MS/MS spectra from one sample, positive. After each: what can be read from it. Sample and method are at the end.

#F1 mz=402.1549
93.071 | 52 "C7H9+"
103.055 | 33
121.065 | 397 "C8H9O+"
152.071 | 43 "C8H10NO2+"
166.050 | 99 "C8H8NO3+"
180.066 | 999 "C9H10NO3+"
222.076 | 601 "C11H12NO4+"
328.118 | 93 "C18H18NO5+"
Assignment: Composition C21H24NO7+; not identified further. Collision energy 27.5.

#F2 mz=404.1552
69.034 | 487 "C4H5O+"
85.029 | 704 "C4H5O2+"
87.008 | 397 "C3H3O3+"
97.029 | 641 "C5H5O2+"
105.019 | 366 "C3H5O4+"
121.065 | 397 "C8H9O+"
127.039 | 999 "C6H7O3+"
145.050 | 770 "C6H9O4+"
231.050 | 649 "C9H11O7+"
249.061 | 322
Assignment: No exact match. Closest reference: a known compound, Cc1cc(OC2OC(COC(=O)CC(=O)O)C(O)C(O)C2O)c(C(C)C)cc1O ([M+NH4]+ 432.1864), shifted by -28.0313 (-C2H4). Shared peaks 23, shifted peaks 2. That gives C17H22O10 ([M+NH4]+). The link is tentative. Collision energy 27.5.

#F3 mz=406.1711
69.034 | 80 "C4H5O+"
85.029 | 189 "C4H5O2+"
97.029 | 68 "C5H5O2+"
121.065 | 109 "C8H9O+"
137.060 | 105 "C8H9O2+"
149.060 | 139 "C9H9O2+"
167.071 | 999 "C9H11O3+"
177.055 | 370 "C10H9O3+"
209.081 | 285 "C11H13O4+"
227.092 | 953 "C11H15O5+"
Assignment: Ion C17H28NO10+, likely [M+NH4]+ of C17H24O10; structure open. Collision energy 27.5.
Structure candidates for C17H24O10 [M+NH4]+, most likely first: COc1cc(CCC(=O)O)cc(OC)c1OC1OC(CO)C(O)C(O)C1O (in silico) (16%) | COc1cc(CCC(=O)OC2OC(CO)C(O)C(O)C2O)cc(OC)c1O (in silico) (3%) | something else (81%)

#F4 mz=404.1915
81.071 | 278 "C6H9+"
99.045 | 309 "C5H7O2+"
105.070 | 391 "C8H9+"
133.101 | 619 "C10H13+"
161.096 | 694 "C11H13O+"
164.071 | 329 "C9H10NO2+"
179.107 | 354 "C11H15O2+"
189.091 | 325 "C12H13O2+"
208.097 | 829 "C11H14NO3+"
225.112 | 999 "C12H17O4+"
Assignment: Composition C18H30NO9+; not identified further. Collision energy 27.5.

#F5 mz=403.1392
91.055 | 80 "C7H7+"
93.071 | 101 "C7H9+"
95.050 | 32
103.055 | 81 "C8H7+"
121.065 | 999 "C8H9O+"
181.050 | 60 "C9H9O4+"
223.060 | 36
Assignment: Ion formula probably C21H23O8+. Collision energy 27.5.

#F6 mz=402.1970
57.034 | 189 "C3H5O+"
69.034 | 623 "C4H5O+"
73.066 | 999 "C4H9O+"
85.029 | 646 "C4H5O2+"
87.045 | 435 "C4H7O2+"
91.076 | 189 "C4H11O2+"
97.029 | 619 "C5H5O2+"
115.039 | 868 "C5H7O3+"
127.039 | 126 "C6H7O3+"
133.050 | 749 "C5H9O4+"
Assignment: Ion C15H32NO11+, likely [M+NH4]+ of C15H28O11; structure open. Collision energy 27.5.

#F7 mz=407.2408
69.898 | 11
81.071 | 18 "C6H9+"
93.071 | 13 "C7H9+"
105.071 | 11 "C8H9+"
121.065 | 20 "C8H9O+"
164.071 | 12
309.167 | 12 "C15H26NaO5+"
347.153 | 13
365.164 | 13
407.241 | 999 "C21H36NaO6+ precursor"
Assignment: Composition C21H36NaO6+; not identified further. Collision energy 27.5.

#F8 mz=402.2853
67.055 | 394 "C5H7+"
79.055 | 324 "C6H7+"
81.071 | 547 "C6H9+"
91.055 | 431 "C7H7+"
93.071 | 576 "C7H9+"
107.086 | 259 "C8H11+"
121.065 | 999 "C8H9O+"
122.069 | 263
255.159 | 372 "C14H23O4+"
269.175 | 424 "C15H25O4+"
Assignment: Ion C21H40NO6+, likely [M+NH4]+ of C21H36O6; structure open. Collision energy 27.5.

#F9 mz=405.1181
65.039 | 35
91.055 | 386 "C7H7+"
119.049 | 184 "C8H7O+"
137.060 | 999 "C8H9O2+"
187.075 | 35
Assignment: Ion C20H21O9+, likely [M+H]+ of C20H20O9; structure open. Collision energy 27.5.

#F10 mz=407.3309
81.071 | 308 "C6H9+"
95.086 | 380 "C7H11+"
105.070 | 280 "C8H9+"
107.086 | 346 "C8H11+"
109.102 | 250 "C8H13+"
119.086 | 328 "C9H11+"
121.101 | 246 "C9H13+"
145.101 | 315 "C11H13+"
187.148 | 480 "C14H19+"
407.331 | 999 "C29H43O+ precursor"
Assignment: Composition C29H43O+; not identified further. Class: Prenol lipids. Collision energy 27.5.

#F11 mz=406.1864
91.055 | 58 "C7H7+"
93.071 | 91 "C7H9+"
103.055 | 61 "C8H7+"
121.065 | 999 "C8H9O+"
166.050 | 63 "C8H8NO3+"
168.066 | 132 "C8H10NO3+"
184.097 | 63 "C9H14NO3+"
212.092 | 154 "C10H14NO4+"
226.108 | 56 "C11H16NO4+"
254.103 | 333 "C12H16NO5+"
Assignment: Ion C21H28NO7+, likely [M+H]+ of C21H27NO7; structure open. Collision energy 27.5.

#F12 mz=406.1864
93.070 | 106 "C7H9+"
121.065 | 999 "C8H9O+"
164.071 | 205 "C9H10NO2+"
168.066 | 363 "C8H10NO3+"
182.081 | 140 "C9H12NO3+"
208.097 | 877 "C11H14NO3+"
212.092 | 102 "C10H14NO4+"
226.109 | 87
254.102 | 359 "C12H16NO5+"
314.139 | 81 "C18H20NO4+"
Assignment: Ion C21H28NO7+, likely [M+H]+ of C21H27NO7; structure open. Collision energy 27.5.

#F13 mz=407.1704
91.055 | 59 "C7H7+"
93.070 | 82 "C7H9+"
103.055 | 66 "C8H7+"
121.065 | 999 "C8H9O+"
Assignment: Ion formula probably C21H27O8+. Collision energy 27.5.

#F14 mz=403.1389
91.055 | 67 "C7H7+"
93.071 | 100 "C7H9+"
103.055 | 91 "C8H7+"
121.065 | 999 "C8H9O+"
181.050 | 47 "C9H9O4+"
223.060 | 39
Assignment: Ion formula probably C21H23O8+. Collision energy 27.5.

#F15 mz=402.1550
91.055 | 38
93.071 | 38
121.065 | 336 "C8H9O+"
137.060 | 32
152.071 | 42 "C8H10NO2+"
166.050 | 92 "C8H8NO3+"
180.066 | 999 "C9H10NO3+"
208.061 | 38
222.076 | 623 "C11H12NO4+"
328.118 | 102 "C18H18NO5+"
Assignment: Composition C21H24NO7+; not identified further. Collision energy 27.5.

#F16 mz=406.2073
93.070 | 262 "C7H9+"
99.045 | 230 "C5H7O2+"
105.070 | 273 "C8H9+"
107.086 | 481 "C8H11+"
121.101 | 322 "C9H13+"
145.101 | 285 "C11H13+"
163.112 | 666 "C11H15O+"
191.107 | 999 "C12H15O2+"
209.117 | 397 "C12H17O3+"
227.128 | 699 "C12H19O4+"
Assignment: Ion C18H32NO9+, likely [M+NH4]+ of C18H28O9; structure open. Collision energy 27.5.
Structure candidates for C18H28O9 [M+NH4]+, most likely first: 12:4+3O fatty acyl hexoside, O=C(O)CC1CCC(=O)C1CC=CCCOC1OC(CO)C(O)C(O)C1O (6%) | CC=CC(CC1C(=O)CCC1CC(=O)O)OC1OC(CO)C(O)C(O)C1O (5%) | something else (89%)

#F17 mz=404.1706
137.060 | 66 "C8H9O2+"
164.071 | 328 "C9H10NO2+"
194.081 | 87 "C10H12NO3+"
208.097 | 999 "C11H14NO3+"
330.134 | 92 "C18H20NO5+"
Assignment: Composition C21H26NO7+; not identified further. Collision energy 27.5.

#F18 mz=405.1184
91.055 | 218 "C7H7+"
107.049 | 113 "C7H7O+"
119.050 | 131 "C8H7O+"
137.060 | 999 "C8H9O2+"
151.039 | 92 "C8H7O3+"
167.070 | 325 "C9H11O3+"
181.050 | 404 "C9H9O4+"
203.071 | 69 "C12H11O3+"
233.081 | 185 "C13H13O4+"
387.144 | 221
Assignment: Ion formula probably C20H21O9+. Collision energy 27.5.
Structure candidates for C20H20O9 [M+H]+, most likely first: COc1ccc(CCC(=O)c2c(O)cc(OCC(=O)CC(=O)O)cc2O)cc1O (10%) | something else (90%)

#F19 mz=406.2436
81.071 | 228 "C6H9+"
107.086 | 218 "C8H11+"
109.065 | 248 "C7H9O+"
109.102 | 293 "C8H13+"
121.101 | 237 "C9H13+"
133.101 | 527 "C10H13+"
173.133 | 240 "C13H17+"
175.148 | 637 "C13H19+"
191.143 | 306 "C13H19O+"
209.154 | 999 "C13H21O2+"
Assignment: Ion C19H36NO8+, likely [M+NH4]+ of C19H32O8; structure open. Collision energy 27.5.

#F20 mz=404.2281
85.029 | 430 "C4H5O2+"
91.055 | 126 "C7H7+"
119.049 | 190 "C8H7O+"
123.117 | 456 "C9H15+"
147.044 | 169 "C9H7O2+"
175.039 | 346 "C10H7O3+"
189.128 | 104 "C13H17O+"
207.065 | 999 "C11H11O4+"
207.138 | 309 "C13H19O2+"
225.076 | 412
Assignment: Ion C19H34NO8+, likely [M+NH4]+ of C19H30O8; structure open. Collision energy 27.5.
Structure candidates for C19H30O8 [M+NH4]+, most likely first: CC(=O)C=C(O)C1=C(C)CC(OC2OC(CO)C(O)C(O)C2O)CC1(C)C (20%) | something else (80%)

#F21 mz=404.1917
93.071 | 216 "C7H9+"
105.070 | 488 "C8H9+"
121.065 | 225 "C8H9O+"
133.101 | 455 "C10H13+"
161.096 | 292 "C11H13O+"
163.112 | 999 "C11H15O+"
179.107 | 587 "C11H15O2+"
208.097 | 279 "C11H14NO3+"
224.092 | 302 "C11H14NO4+"
225.148 | 271 "C13H21O3+"
Assignment: Composition C18H30NO9+; not identified further. Collision energy 27.5.

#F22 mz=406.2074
85.029 | 137 "C4H5O2+"
85.066 | 579 "C5H9O+"
131.086 | 370 "C10H11+"
145.101 | 125 "C11H13+"
149.096 | 334 "C10H13O+"
163.112 | 153 "C11H15O+"
167.107 | 176 "C10H15O2+"
191.107 | 460 "C12H15O2+"
209.117 | 533 "C12H17O3+"
227.128 | 999 "C12H19O4+"
Assignment: Neutral formula C18H28O9 ([M+NH4]+); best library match 12:4+3O fatty acyl hexoside, SMILES O=C(O)CC1CCC(=O)C1CC=CCCOC1OC(CO)C(O)C(O)C1O. Regioisomers cannot be ruled out by MS2. Collision energy 27.5.

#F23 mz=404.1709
91.055 | 140 "C7H7+"
93.071 | 149 "C7H9+"
107.086 | 170 "C8H11+"
121.065 | 517 "C8H9O+"
131.086 | 150 "C10H11+"
178.087 | 196 "C10H12NO2+"
189.128 | 142 "C13H17O+"
222.113 | 400 "C12H16NO3+"
266.103 | 452 "C13H16NO5+"
404.171 | 999 "C21H26NO7+ precursor"
Assignment: Ion C21H26NO7+, likely [M+H]+ of C21H25NO7; structure open. Collision energy 27.5.

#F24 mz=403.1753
107.050 | 307 "C7H7O+"
161.060 | 241 "C10H9O2+"
167.071 | 923 "C9H11O3+"
181.086 | 290 "C10H13O3+"
231.102 | 595 "C14H15O3+"
315.087 | 744 "C17H15O6+"
330.110 | 676 "C18H18O6+•"
343.118 | 648 "C19H19O6+"
357.133 | 611 "C20H21O6+"
385.165 | 999 "C22H25O6+"
Assignment: Best formula C22H26O7 as [M+H]+; not identified further. Collision energy 27.5.

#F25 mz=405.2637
67.055 | 507 "C5H7+"
79.055 | 436 "C6H7+"
81.071 | 681 "C6H9+"
91.055 | 509 "C7H7+"
93.070 | 528 "C7H9+"
105.070 | 528 "C8H9+"
119.086 | 491 "C9H11+"
369.243 | 420 "C24H33O3+"
387.253 | 530 "C24H35O4+"
405.264 | 999 "C24H37O5+ precursor"
Assignment: Level 3: related to the [M+H]+ ion of Bufalin, CC12CCC(O)CC1CCC1C2CCC2(C)C(c3ccc(=O)oc3)CCC12O, with +H2O (+18.0106 Da). (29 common, 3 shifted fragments) That gives C24H37O5+. Reads as water added: a hydrated form, or a less dehydrated ion of the same compound. The formula is firmer than the structure. Collision energy 27.5.

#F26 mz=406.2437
55.055 | 124 "C4H7+"
95.050 | 996 "C6H7O+"
99.045 | 176 "C5H7O2+"
151.112 | 136 "C10H15O+"
153.091 | 279 "C9H13O2+"
167.143 | 174 "C11H19O+"
209.154 | 999 "C13H21O2+"
328.102 | 122
346.112 | 198
374.106 | 252
Assignment: Ion C19H36NO8+, likely [M+NH4]+ of C19H32O8; structure open. Collision energy 27.5.

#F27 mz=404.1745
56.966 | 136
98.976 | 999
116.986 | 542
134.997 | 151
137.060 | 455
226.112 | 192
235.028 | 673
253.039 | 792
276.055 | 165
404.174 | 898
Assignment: No annotation. Collision energy 27.5.

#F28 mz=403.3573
81.071 | 599 "C6H9+"
85.065 | 988 "C5H9O+"
93.070 | 482 "C7H9+"
95.086 | 999 "C7H11+"
107.086 | 733 "C8H11+"
109.102 | 576 "C8H13+"
121.101 | 661 "C9H13+"
135.117 | 403 "C10H15+"
191.180 | 525 "C14H23+"
385.347 | 392 "C27H45O+"
Assignment: Composition C27H47O2+; not identified further. Collision energy 27.5.

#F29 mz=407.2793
55.055 | 151 "C4H7+"
61.029 | 121 "C2H5O2+"
67.055 | 115 "C5H7+"
69.034 | 968 "C4H5O+"
81.071 | 132 "C6H9+"
83.050 | 495 "C5H7O+"
99.045 | 229 "C5H7O2+"
111.044 | 200 "C6H7O2+"
129.055 | 999 "C6H9O3+"
407.280 | 292 "C24H39O5+ precursor"
Assignment: Composition C24H39O5+; not identified further. Collision energy 27.5.

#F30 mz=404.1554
69.034 | 293 "C4H5O+"
85.029 | 999 "C4H5O2+"
87.008 | 424 "C3H3O3+"
97.029 | 318 "C5H5O2+"
105.019 | 707 "C3H5O4+"
109.029 | 271 "C6H5O2+"
121.065 | 390 "C8H9O+"
127.039 | 721 "C6H7O3+"
145.050 | 390 "C6H9O4+"
231.050 | 259 "C9H11O7+"
Assignment: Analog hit: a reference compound | Cc1cc(OC2OC(COC(=O)CC(=O)O)C(O)C(O)C2O)c(C(C)C)cc1O | [M+NH4]+ | delta -28.0313 | -C2H4. 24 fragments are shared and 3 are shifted. Likely C17H22O10, observed as [M+NH4]+. The link is tentative. Collision energy 27.5.

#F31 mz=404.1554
70.066 | 123
91.055 | 145 "C7H7+"
112.076 | 141
119.050 | 264 "C8H7O+"
140.071 | 76
147.044 | 238 "C9H7O2+"
175.039 | 416 "C10H7O3+"
192.042 | 111 "C10H8O4+•"
207.065 | 999 "C11H11O4+"
225.076 | 374 "C11H13O5+"
Assignment: Composition C17H26NO10+; not identified further. Class: Organooxygen compounds. Collision energy 27.5.

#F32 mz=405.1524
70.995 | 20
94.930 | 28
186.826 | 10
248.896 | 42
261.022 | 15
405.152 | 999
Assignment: No annotation. Collision energy 27.5.

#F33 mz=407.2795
91.055 | 60 "C7H7+"
93.071 | 100 "C7H9+"
103.055 | 62 "C8H7+"
121.065 | 999 "C8H9O+"
Assignment: Ion C24H39O5+, likely [M+H]+ of C24H38O5; structure open. Collision energy 27.5.
Structure candidates for C24H38O5 [M+H]+, most likely first: O=C(O)CCCCCCCCCCCCCCC(=O)OCCc1ccc(O)cc1 (in silico) (20%) | something else (80%)

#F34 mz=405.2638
67.055 | 766 "C5H7+"
79.055 | 705 "C6H7+"
81.071 | 905 "C6H9+"
91.055 | 670 "C7H7+"
93.071 | 809 "C7H9+"
95.086 | 813 "C7H11+"
105.070 | 692 "C8H9+"
119.086 | 675 "C9H11+"
369.242 | 655 "C24H33O3+"
405.266 | 999 "C24H37O5+ precursor"
Assignment: Composition C24H37O5+; not identified further. Collision energy 27.5.

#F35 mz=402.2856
67.055 | 992 "C5H7+"
69.071 | 632 "C5H9+"
79.055 | 757 "C6H7+"
81.071 | 996 "C6H9+"
91.055 | 652 "C7H7+"
93.071 | 999 "C7H9+"
107.086 | 553 "C8H11+"
121.065 | 935 "C8H9O+"
255.159 | 601 "C14H23O4+"
269.175 | 917 "C15H25O4+"
Assignment: Ion C21H40NO6+, likely [M+NH4]+ of C21H36O6; structure open. Collision energy 27.5.

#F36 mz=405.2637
67.055 | 760 "C5H7+"
79.055 | 597 "C6H7+"
81.071 | 782 "C6H9+"
91.055 | 619 "C7H7+"
93.070 | 725 "C7H9+"
95.086 | 766 "C7H11+"
105.070 | 685 "C8H9+"
369.243 | 560 "C24H33O3+"
387.253 | 676 "C24H35O4+"
405.264 | 999 "C24H37O5+ precursor"
Assignment: Composition C24H37O5+; not identified further. Collision energy 27.5.

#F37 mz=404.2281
91.055 | 249 "C7H7+"
93.070 | 240 "C7H9+"
107.086 | 999 "C8H11+"
121.065 | 320 "C8H9O+"
131.086 | 831 "C10H11+"
149.096 | 222 "C10H13O+"
189.128 | 841 "C13H17O+"
207.138 | 295 "C13H19O2+"
222.112 | 197 "C12H16NO3+"
266.103 | 248
Assignment: Ion C19H34NO8+, likely [M+NH4]+ of C19H30O8; structure open. Collision energy 27.5.

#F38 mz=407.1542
85.029 | 137 "C4H5O2+"
105.070 | 125 "C8H9+"
121.065 | 131 "C8H9O+"
149.060 | 223 "C9H9O2+"
167.071 | 160 "C9H11O3+"
177.055 | 155 "C10H9O3+"
195.065 | 242 "C10H11O4+"
213.076 | 128 "C10H13O5+"
227.092 | 179 "C11H15O5+"
407.152 | 999 "C17H27O11+ precursor"
Assignment: [M+H]+ of C17H26O11. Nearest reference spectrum 6beta-hydroxyloganin, COC(=O)C1=COC(OC2OC(CO)C(O)C(O)C2O)C2C(C)C(O)C(O)C12; the fit is partial, so an isomer is as likely. Collision energy 27.5.

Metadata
Source given for the study: Osmanthus fragrans
Acquired on: Q Exactive
Title: Reference metabolome of Osmanthus fragrans, several tissues, redundant spectra removed
